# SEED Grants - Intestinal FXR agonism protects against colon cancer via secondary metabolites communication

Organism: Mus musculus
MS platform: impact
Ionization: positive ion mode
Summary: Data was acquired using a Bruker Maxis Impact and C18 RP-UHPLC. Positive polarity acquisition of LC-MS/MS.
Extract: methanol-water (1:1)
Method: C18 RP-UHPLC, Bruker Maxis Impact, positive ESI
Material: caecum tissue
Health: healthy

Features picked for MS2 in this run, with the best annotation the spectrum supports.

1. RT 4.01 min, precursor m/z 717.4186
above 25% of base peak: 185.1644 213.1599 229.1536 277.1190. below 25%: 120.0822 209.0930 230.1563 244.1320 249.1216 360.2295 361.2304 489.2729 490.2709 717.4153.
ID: Likely formula C36H56N6O9 ([M+H]+, ion C36H57N6O9+). (p = 0.95).
Peak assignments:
- 185.1644 = C10H21N2O+
- 209.0930 = C10H13N2O3+
- 213.1599 = C11H21N2O2+
- 489.2729 = C27H39NO7+•
- 717.4153 = precursor

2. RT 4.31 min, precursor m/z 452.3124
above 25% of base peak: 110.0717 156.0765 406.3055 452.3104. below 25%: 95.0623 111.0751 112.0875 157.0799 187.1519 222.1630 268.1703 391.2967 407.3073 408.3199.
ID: Likely formula C24H41N3O5 ([M+H]+, ion C24H42N3O5+). Class: Carboxylic acids and derivatives. (p = 0.93).
Candidates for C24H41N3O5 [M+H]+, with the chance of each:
- 12% O=C(O)CCCCCCCCCCCCCCCCC(=O)NC(Cc1cnc[nH]1)C(=O)O (in silico)
- 4% O=C(CCCCCCCC1OC1CCCCCCCCO)NC(Cc1cnc[nH]1)C(=O)O (in silico)
- 84% other
Peak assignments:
- 110.0717 = C5H8N3+
- 112.0875 = C5H10N3+
- 156.0765 = C6H10N3O2+
- 391.2967 = C23H39N2O3+ (CH3NO2 lost)
- 406.3055 = C23H40N3O3+ (CH2O2 lost)
- 452.3104 = precursor

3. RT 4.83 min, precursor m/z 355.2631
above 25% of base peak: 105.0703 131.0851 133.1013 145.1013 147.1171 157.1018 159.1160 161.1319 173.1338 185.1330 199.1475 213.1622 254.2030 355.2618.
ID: Composition C24H35O2+; not identified further. Class: Steroids and steroid derivatives. May be an in-source fragment. (p = 0.99).
Peak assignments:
- 105.0703 = C8H9+
- 131.0851 = C10H11+
- 133.1013 = C10H13+
- 145.1013 = C11H13+
- 147.1171 = C11H15+
- 157.1018 = C12H13+
- 159.1160 = C12H15+
- 161.1319 = C12H17+
- 185.1330 = C14H17+
- 199.1475 = C15H19+
- 254.2030 = C19H26+•
- 355.2618 = precursor

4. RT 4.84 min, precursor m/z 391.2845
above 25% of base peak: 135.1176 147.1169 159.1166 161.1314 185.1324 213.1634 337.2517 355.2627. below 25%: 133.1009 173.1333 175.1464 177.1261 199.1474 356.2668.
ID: Likely formula C24H38O4 ([M+H]+, ion C24H39O4+). Class: Steroids and steroid derivatives. (p = 0.81).
Candidates, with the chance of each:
- 16% CC(CCC(=O)O)C1CCC2C3CC(=O)C4CC(O)CCC4(C)C3CCC12C as [M+H]+
- 6% 3beta,7beta-Dihydroxychol-5-en-24-oic Acid, CC(CCC(=O)O)C1CCC2C3C(O)C=C4CC(O)CCC4(C)C3CCC12C as [M+H]+
- 4% Muricholic acid, CC(CCC(=O)O)C1CCC2C3C(O)C(O)C4CC(O)CCC4(C)C3CCC12C as [M+H-H2O]+
- 4% 12alpha-hydroxy-3-oxo-5beta-cholan-24-oate, CC(CCC(=O)O)C1CCC2C3CCC4CC(=O)CCC4(C)C3CC(O)C12C as [M+H]+
- 70% other
Peak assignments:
- 133.1009 = C10H13+
- 135.1176 = C10H15+
- 147.1169 = C11H15+
- 159.1166 = C12H15+
- 173.1333 = C13H17+
- 185.1324 = C14H17+
- 199.1474 = C15H19+
- 213.1634 = C16H21+
- 337.2517 = C24H33O+ (3 H2O lost)
- 355.2627 = C24H35O2+ (2 H2O lost)

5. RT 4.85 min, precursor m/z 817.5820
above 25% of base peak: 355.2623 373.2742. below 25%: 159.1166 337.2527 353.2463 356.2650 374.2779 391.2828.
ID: Composition C48H81O10+; not identified further. Class: Steroids and steroid derivatives. (p = 1.00).
Candidates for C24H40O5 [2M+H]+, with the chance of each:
- 30% cholic acid, CC(CCC(=O)O)C1CCC2C3C(O)CC4CC(O)CCC4(C)C3CC(O)C12C
- 70% other
Peak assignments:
- 159.1166 = C12H15+
- 337.2527 = C24H33O+
- 355.2623 = C24H35O2+
- 373.2742 = C24H37O3+

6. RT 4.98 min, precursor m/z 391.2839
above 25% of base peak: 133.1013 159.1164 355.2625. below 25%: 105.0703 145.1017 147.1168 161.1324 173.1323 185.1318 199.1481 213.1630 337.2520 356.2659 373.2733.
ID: Composition C24H39O4+; not identified further. Class: Steroids and steroid derivatives. (p = 1.00).
Peak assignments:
- 105.0703 = C8H9+
- 133.1013 = C10H13+
- 145.1017 = C11H13+
- 147.1168 = C11H15+
- 159.1164 = C12H15+
- 161.1324 = C12H17+
- 173.1323 = C13H17+
- 185.1318 = C14H17+
- 199.1481 = C15H19+
- 213.1630 = C16H21+
- 337.2520 = C24H33O+ (3 H2O lost)
- 355.2625 = C24H35O2+ (2 H2O lost)
- 373.2733 = C24H37O3+ (H2O lost)

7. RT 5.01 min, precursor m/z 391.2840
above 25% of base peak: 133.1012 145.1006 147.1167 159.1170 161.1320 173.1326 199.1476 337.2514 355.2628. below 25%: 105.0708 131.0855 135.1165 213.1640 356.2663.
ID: Composition C24H39O4+; not identified further. Class: Steroids and steroid derivatives. (p = 1.00).
Peak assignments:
- 105.0708 = C8H9+
- 131.0855 = C10H11+
- 133.1012 = C10H13+
- 135.1165 = C10H15+
- 145.1006 = C11H13+
- 147.1167 = C11H15+
- 159.1170 = C12H15+
- 161.1320 = C12H17+
- 173.1326 = C13H17+
- 199.1476 = C15H19+
- 213.1640 = C16H21+
- 355.2628 = C24H35O2+ (2 H2O lost)

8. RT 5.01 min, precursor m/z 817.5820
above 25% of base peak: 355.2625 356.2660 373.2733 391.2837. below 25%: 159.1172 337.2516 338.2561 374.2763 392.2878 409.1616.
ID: Composition C48H81O10+; not identified further. Class: Steroids and steroid derivatives. (p = 1.00).
Candidates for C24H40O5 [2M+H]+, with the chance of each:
- 30% cholic acid, CC(CCC(=O)O)C1CCC2C3C(O)CC4CC(O)CCC4(C)C3CC(O)C12C
- 70% other
Peak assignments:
- 159.1172 = C12H15+
- 337.2516 = C24H33O+
- 355.2625 = C24H35O2+
- 373.2733 = C24H37O3+
- 391.2837 = C24H39O4+

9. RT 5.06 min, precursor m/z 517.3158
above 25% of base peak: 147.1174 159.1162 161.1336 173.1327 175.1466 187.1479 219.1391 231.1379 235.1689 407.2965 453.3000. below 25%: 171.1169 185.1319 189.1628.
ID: Likely formula C30H44O7 ([M+H]+, ion C30H45O7+). (p = 0.95).
Peak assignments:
- 147.1174 = C11H15+
- 159.1162 = C12H15+
- 171.1169 = C13H15+
- 173.1327 = C13H17+
- 185.1319 = C14H17+
- 187.1479 = C14H19+
- 231.1379 = C15H19O2+
- 235.1689 = C15H23O2+
- 453.3000 = C29H41O4+ (CH2O2 + H2O lost)

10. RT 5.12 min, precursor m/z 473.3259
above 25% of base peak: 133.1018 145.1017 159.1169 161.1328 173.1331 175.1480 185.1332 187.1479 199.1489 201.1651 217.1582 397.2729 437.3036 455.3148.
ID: Composition C29H45O5+; not identified further. (p = 1.00).
Peak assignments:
- 133.1018 = C10H13+
- 145.1017 = C11H13+
- 159.1169 = C12H15+
- 161.1328 = C12H17+
- 173.1331 = C13H17+
- 175.1480 = C13H19+
- 185.1332 = C14H17+
- 187.1479 = C14H19+
- 199.1489 = C15H19+
- 217.1582 = C15H21O+
- 397.2729 = C26H37O3+ (C3H8O2 lost)
- 437.3036 = C29H41O3+ (2 H2O lost)
- 455.3148 = C29H43O4+ (H2O lost)

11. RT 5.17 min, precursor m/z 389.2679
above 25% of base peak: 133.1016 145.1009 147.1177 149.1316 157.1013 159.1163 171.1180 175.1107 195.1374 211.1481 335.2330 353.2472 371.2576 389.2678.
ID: Composition C24H37O4+; not identified further. Class: Steroids and steroid derivatives. May be an in-source fragment. (p = 1.00).
Peak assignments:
- 133.1016 = C10H13+
- 145.1009 = C11H13+
- 147.1177 = C11H15+
- 149.1316 = C11H17+
- 157.1013 = C12H13+
- 159.1163 = C12H15+
- 195.1374 = C12H19O2+
- 211.1481 = C16H19+
- 353.2472 = C24H33O2+ (2 H2O lost)
- 371.2576 = C24H35O3+ (H2O lost)
- 389.2678 = precursor

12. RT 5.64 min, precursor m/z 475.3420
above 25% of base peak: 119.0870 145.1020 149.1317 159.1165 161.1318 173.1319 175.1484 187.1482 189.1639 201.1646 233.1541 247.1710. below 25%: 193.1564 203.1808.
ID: Likely formula C29H46O5 ([M+H]+, ion C29H47O5+). Class: Prenol lipids. (p = 0.91).
Peak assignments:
- 145.1020 = C11H13+
- 149.1317 = C11H17+
- 159.1165 = C12H15+
- 161.1318 = C12H17+
- 173.1319 = C13H17+
- 175.1484 = C13H19+
- 187.1482 = C14H19+
- 189.1639 = C14H21+
- 201.1646 = C15H21+
- 233.1541 = C15H21O2+

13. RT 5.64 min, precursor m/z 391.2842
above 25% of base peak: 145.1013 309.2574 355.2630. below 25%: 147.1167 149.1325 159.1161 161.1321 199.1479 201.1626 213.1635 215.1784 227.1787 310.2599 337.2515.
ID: Level 2: 12-Ketolithocholic acid | C24H38O4 | [M+H]+ | CC(CCC(=O)O)C1CCC2C3CCC4CC(O)CCC4(C)C3CC(=O)C12C Regioisomers cannot be ruled out by MS2. Compound class: Lipids and lipid-like molecules > Steroids and steroid derivatives.
Peak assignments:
- 145.1013 = C11H13+
- 147.1167 = C11H15+
- 149.1325 = C11H17+
- 159.1161 = C12H15+
- 161.1321 = C12H17+
- 199.1479 = C15H19+
- 213.1635 = C16H21+
- 227.1787 = C17H23+
- 309.2574 = C23H33+ (CH6O4 lost)
- 337.2515 = C24H33O+ (3 H2O lost)
- 355.2630 = C24H35O2+ (2 H2O lost)

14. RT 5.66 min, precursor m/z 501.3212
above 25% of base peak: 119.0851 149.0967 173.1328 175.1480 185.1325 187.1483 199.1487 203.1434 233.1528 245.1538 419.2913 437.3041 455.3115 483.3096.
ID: Composition C30H45O6+; not identified further. Class: Prenol lipids. (p = 1.00).
Peak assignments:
- 119.0851 = C9H11+
- 149.0967 = C10H13O+
- 173.1328 = C13H17+
- 175.1480 = C13H19+
- 185.1325 = C14H17+
- 187.1483 = C14H19+
- 199.1487 = C15H19+
- 203.1434 = C14H19O+
- 233.1528 = C15H21O2+
- 245.1538 = C16H21O2+
- 437.3041 = C29H41O3+ (CH2O2 + H2O lost)
- 483.3096 = C30H43O5+ (H2O lost)

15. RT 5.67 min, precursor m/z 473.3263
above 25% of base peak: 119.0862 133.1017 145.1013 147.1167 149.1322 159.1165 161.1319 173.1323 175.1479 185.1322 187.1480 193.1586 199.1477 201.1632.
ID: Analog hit: Machaerogenin | CC1(CO)CC2C3=CCC4C5(C)CCC(O)C(C)(C)C5CCC4(C)C3(C)CCC23CC1OC3=O | [M+H]+ | delta +1.9793 | +O -CH2. Likely C29H44O5, observed as [M+H]+. The link is tentative.
Peak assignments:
- 119.0862 = C9H11+
- 133.1017 = C10H13+
- 145.1013 = C11H13+
- 147.1167 = C11H15+
- 149.1322 = C11H17+
- 159.1165 = C12H15+
- 161.1319 = C12H17+
- 173.1323 = C13H17+
- 175.1479 = C13H19+
- 185.1322 = C14H17+
- 187.1480 = C14H19+
- 193.1586 = C13H21O+
- 199.1477 = C15H19+
- 201.1632 = C15H21+

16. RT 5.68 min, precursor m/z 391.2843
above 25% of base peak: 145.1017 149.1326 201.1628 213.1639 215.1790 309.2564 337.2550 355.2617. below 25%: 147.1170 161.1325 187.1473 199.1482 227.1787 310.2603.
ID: Level 2: 12-Ketolithocholic acid | C24H38O4 | [M+H]+ | CC(CCC(=O)O)C1CCC2C3CCC4CC(O)CCC4(C)C3CC(=O)C12C. Belongs to Lipids and lipid-like molecules / Steroids and steroid derivatives.
Peak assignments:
- 145.1017 = C11H13+
- 147.1170 = C11H15+
- 149.1326 = C11H17+
- 161.1325 = C12H17+
- 187.1473 = C14H19+
- 199.1482 = C15H19+
- 213.1639 = C16H21+
- 215.1790 = C16H23+
- 227.1787 = C17H23+

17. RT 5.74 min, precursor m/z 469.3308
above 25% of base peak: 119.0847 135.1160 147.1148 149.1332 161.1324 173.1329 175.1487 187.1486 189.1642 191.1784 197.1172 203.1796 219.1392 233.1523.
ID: Composition C30H45O4+; not identified further. Class: Prenol lipids. (p = 1.00).
Peak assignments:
- 119.0847 = C9H11+
- 135.1160 = C10H15+
- 149.1332 = C11H17+
- 161.1324 = C12H17+
- 173.1329 = C13H17+
- 175.1487 = C13H19+
- 187.1486 = C14H19+
- 189.1642 = C14H21+
- 197.1172 = C11H17O3+
- 203.1796 = C15H23+

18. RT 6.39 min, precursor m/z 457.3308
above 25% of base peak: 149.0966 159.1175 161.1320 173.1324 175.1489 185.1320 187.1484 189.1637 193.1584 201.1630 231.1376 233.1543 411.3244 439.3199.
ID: Composition C29H45O4+; not identified further. (p = 1.00).
Peak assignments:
- 149.0966 = C10H13O+
- 159.1175 = C12H15+
- 161.1320 = C12H17+
- 173.1324 = C13H17+
- 175.1489 = C13H19+
- 185.1320 = C14H17+
- 187.1484 = C14H19+
- 189.1637 = C14H21+
- 193.1584 = C13H21O+
- 201.1630 = C15H21+
- 231.1376 = C15H19O2+
- 233.1543 = C15H21O2+
- 439.3199 = C29H43O3+ (H2O lost)

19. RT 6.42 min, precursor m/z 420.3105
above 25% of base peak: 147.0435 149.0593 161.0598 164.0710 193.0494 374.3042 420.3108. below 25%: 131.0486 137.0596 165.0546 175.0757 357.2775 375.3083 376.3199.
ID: Likely formula C25H41NO4 ([M+H]+, ion C25H42NO4+). (p = 0.95).
Candidates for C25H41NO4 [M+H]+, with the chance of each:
- 16% CCCCCCCCCCCCCCCC1NC(C(=O)O)Cc2cc(O)c(O)cc21 (in silico)
- 84% other
Peak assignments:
- 131.0486 = C9H7O+
- 137.0596 = C8H9O2+
- 147.0435 = C9H7O2+
- 149.0593 = C9H9O2+
- 161.0598 = C10H9O2+
- 164.0710 = C9H10NO2+
- 165.0546 = C9H9O3+
- 175.0757 = C11H11O2+
- 193.0494 = C10H9O4+
- 374.3042 = C24H40NO2+ (CH2O2 lost)
- 376.3199 = C24H42NO2+ (CO2 lost)
- 420.3108 = precursor

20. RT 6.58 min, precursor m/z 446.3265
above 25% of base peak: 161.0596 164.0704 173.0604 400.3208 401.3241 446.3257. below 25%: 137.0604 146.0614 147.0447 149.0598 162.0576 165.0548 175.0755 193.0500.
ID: Composition C27H44NO4+; not identified further. (p = 0.97).
Peak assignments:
- 137.0604 = C8H9O2+
- 147.0447 = C9H7O2+
- 149.0598 = C9H9O2+
- 161.0596 = C10H9O2+
- 164.0704 = C9H10NO2+
- 165.0548 = C9H9O3+
- 173.0604 = C11H9O2+
- 175.0755 = C11H11O2+
- 193.0500 = C10H9O4+
- 400.3208 = C26H42NO2+ (CH2O2 lost)
- 446.3257 = precursor

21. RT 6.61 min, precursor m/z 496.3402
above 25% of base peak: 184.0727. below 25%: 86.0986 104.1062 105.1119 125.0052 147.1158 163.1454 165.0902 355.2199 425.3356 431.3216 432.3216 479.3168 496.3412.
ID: LPC 16:0, C24H50NO7P, [M+H]+; lysophosphatidylcholine by its class-specific fragments.
Peak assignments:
- 104.1062 = C5H14NO+
- 165.0902 = C10H13O2+
- 184.0727 = C5H15NO4P+
- 496.3412 = precursor

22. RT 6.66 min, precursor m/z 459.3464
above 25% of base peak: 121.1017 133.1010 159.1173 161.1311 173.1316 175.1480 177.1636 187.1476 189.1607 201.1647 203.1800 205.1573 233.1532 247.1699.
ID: Likely formula C29H46O4 ([M+H]+, ion C29H47O4+). Class: Prenol lipids. (p = 0.98).
Peak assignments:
- 121.1017 = C9H13+
- 133.1010 = C10H13+
- 159.1173 = C12H15+
- 173.1316 = C13H17+
- 175.1480 = C13H19+
- 177.1636 = C13H21+
- 187.1476 = C14H19+
- 201.1647 = C15H21+
- 203.1800 = C15H23+
- 233.1532 = C15H21O2+
- 247.1699 = C16H23O2+

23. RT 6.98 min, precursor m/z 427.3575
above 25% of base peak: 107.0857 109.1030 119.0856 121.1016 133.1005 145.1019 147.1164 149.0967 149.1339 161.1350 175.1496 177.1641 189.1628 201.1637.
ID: Composition C29H47O2+; not identified further. (p = 1.00).
Peak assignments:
- 107.0857 = C8H11+
- 119.0856 = C9H11+
- 121.1016 = C9H13+
- 133.1005 = C10H13+
- 145.1019 = C11H13+
- 147.1164 = C11H15+
- 149.0967 = C10H13O+
- 177.1641 = C13H21+
- 201.1637 = C15H21+

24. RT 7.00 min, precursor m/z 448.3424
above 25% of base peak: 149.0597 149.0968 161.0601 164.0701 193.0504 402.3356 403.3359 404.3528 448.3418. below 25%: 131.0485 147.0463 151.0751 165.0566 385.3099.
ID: Composition C27H46NO4+; not identified further. (p = 0.99).
Peak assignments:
- 131.0485 = C9H7O+
- 149.0597 = C9H9O2+
- 149.0968 = C10H13O+
- 151.0751 = C9H11O2+
- 161.0601 = C10H9O2+
- 164.0701 = C9H10NO2+
- 165.0566 = C12H7N+•
- 193.0504 = C10H9O4+
- 385.3099 = C26H41O2+ (CH5NO2 lost)
- 402.3356 = C26H44NO2+ (CH2O2 lost)
- 404.3528 = C26H46NO2+ (CO2 lost)
- 448.3418 = precursor

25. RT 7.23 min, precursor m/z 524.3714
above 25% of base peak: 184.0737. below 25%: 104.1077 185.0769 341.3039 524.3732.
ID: Fragments are those of a lysophosphatidylcholine. Mass fits LPC 18:0, C26H54NO7P, as [M+H]+. The spectrum gives chain length, not branching or attachment site.
Peak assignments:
- 104.1077 = C5H14NO+
- 184.0737 = C5H15NO4P+
- 524.3732 = precursor

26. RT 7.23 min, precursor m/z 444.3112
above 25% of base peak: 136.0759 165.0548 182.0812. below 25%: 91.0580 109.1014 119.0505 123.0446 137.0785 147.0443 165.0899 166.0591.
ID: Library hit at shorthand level: FA 18:2 amide of tyrosine | C27H41NO4 | [M+H]+. Double-bond position and branching are not determined. Class: N-acyl amide.
Peak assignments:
- 109.1014 = C8H13+
- 123.0446 = C7H7O2+
- 136.0759 = C8H10NO+
- 147.0443 = C9H7O2+
- 165.0548 = C9H9O3+
- 182.0812 = C9H12NO3+

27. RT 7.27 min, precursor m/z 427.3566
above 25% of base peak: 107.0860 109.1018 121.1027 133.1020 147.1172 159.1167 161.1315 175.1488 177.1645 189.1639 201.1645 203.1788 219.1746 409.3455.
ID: Composition C29H47O2+; not identified further. (p = 1.00).
Peak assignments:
- 107.0860 = C8H11+
- 109.1018 = C8H13+
- 133.1020 = C10H13+
- 147.1172 = C11H15+
- 159.1167 = C12H15+
- 175.1488 = C13H19+
- 177.1645 = C13H21+
- 189.1639 = C14H21+
- 201.1645 = C15H21+
- 203.1788 = C15H23+
- 219.1746 = C15H23O+
- 409.3455 = C29H45O+ (H2O lost)

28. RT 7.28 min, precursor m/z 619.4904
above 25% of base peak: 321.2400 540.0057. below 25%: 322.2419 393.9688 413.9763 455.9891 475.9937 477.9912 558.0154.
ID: Composition C36H68NaO6+; not identified further. (p = 0.90).
Peak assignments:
- 321.2400 = C18H34NaO3+

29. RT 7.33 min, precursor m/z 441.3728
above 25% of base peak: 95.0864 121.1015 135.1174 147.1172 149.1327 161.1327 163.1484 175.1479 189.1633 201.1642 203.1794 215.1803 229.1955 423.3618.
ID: Neutral formula C30H48O2 ([M+H]+); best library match Soyaspongenol C, SMILES CC1(C)C=CC2(C)CCC3(C)C(=CCC4C5(C)CCC(O)C(C)(CO)C5CCC43C)C2C1. A positional isomer or stereoisomer could give the same spectrum. Belongs to Lipids and lipid-like molecules > Prenol lipids.
Peak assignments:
- 95.0864 = C7H11+
- 121.1015 = C9H13+
- 135.1174 = C10H15+
- 147.1172 = C11H15+
- 149.1327 = C11H17+
- 161.1327 = C12H17+
- 163.1484 = C12H19+
- 175.1479 = C13H19+
- 189.1633 = C14H21+
- 201.1642 = C15H21+
- 203.1794 = C15H23+
- 215.1803 = C16H23+
- 229.1955 = C17H25+
- 423.3618 = C30H47O+ (H2O lost)

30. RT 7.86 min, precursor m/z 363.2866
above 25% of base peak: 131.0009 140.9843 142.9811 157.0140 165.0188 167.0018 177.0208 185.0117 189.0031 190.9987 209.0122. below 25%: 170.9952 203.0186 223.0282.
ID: No confident match or formula.

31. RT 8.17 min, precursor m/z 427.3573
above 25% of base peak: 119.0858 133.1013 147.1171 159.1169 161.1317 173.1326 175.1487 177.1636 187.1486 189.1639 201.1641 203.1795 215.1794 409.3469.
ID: Composition C29H47O2+; not identified further. (p = 1.00).
Peak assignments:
- 119.0858 = C9H11+
- 133.1013 = C10H13+
- 147.1171 = C11H15+
- 159.1169 = C12H15+
- 161.1317 = C12H17+
- 173.1326 = C13H17+
- 175.1487 = C13H19+
- 177.1636 = C13H21+
- 187.1486 = C14H19+
- 189.1639 = C14H21+
- 201.1641 = C15H21+
- 203.1795 = C15H23+
- 215.1794 = C16H23+
- 409.3469 = C29H45O+ (H2O lost)

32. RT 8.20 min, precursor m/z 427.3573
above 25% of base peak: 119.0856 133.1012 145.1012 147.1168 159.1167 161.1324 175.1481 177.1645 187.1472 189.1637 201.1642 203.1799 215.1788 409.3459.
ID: Composition C29H47O2+; not identified further. (p = 1.00).
Peak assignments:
- 119.0856 = C9H11+
- 133.1012 = C10H13+
- 145.1012 = C11H13+
- 147.1168 = C11H15+
- 159.1167 = C12H15+
- 161.1324 = C12H17+
- 175.1481 = C13H19+
- 177.1645 = C13H21+
- 189.1637 = C14H21+
- 201.1642 = C15H21+
- 203.1799 = C15H23+
- 215.1788 = C16H23+
- 409.3459 = C29H45O+ (H2O lost)

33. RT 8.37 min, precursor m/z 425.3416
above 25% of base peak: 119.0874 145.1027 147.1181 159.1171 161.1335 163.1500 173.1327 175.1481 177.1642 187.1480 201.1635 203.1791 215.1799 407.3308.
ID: Composition C29H45O2+; not identified further. (p = 1.00).
Peak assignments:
- 159.1171 = C12H15+
- 161.1335 = C12H17+
- 173.1327 = C13H17+
- 175.1481 = C13H19+
- 177.1642 = C13H21+
- 187.1480 = C14H19+
- 201.1635 = C15H21+
- 203.1791 = C15H23+
- 215.1799 = C16H23+
- 407.3308 = C29H43O+ (H2O lost)
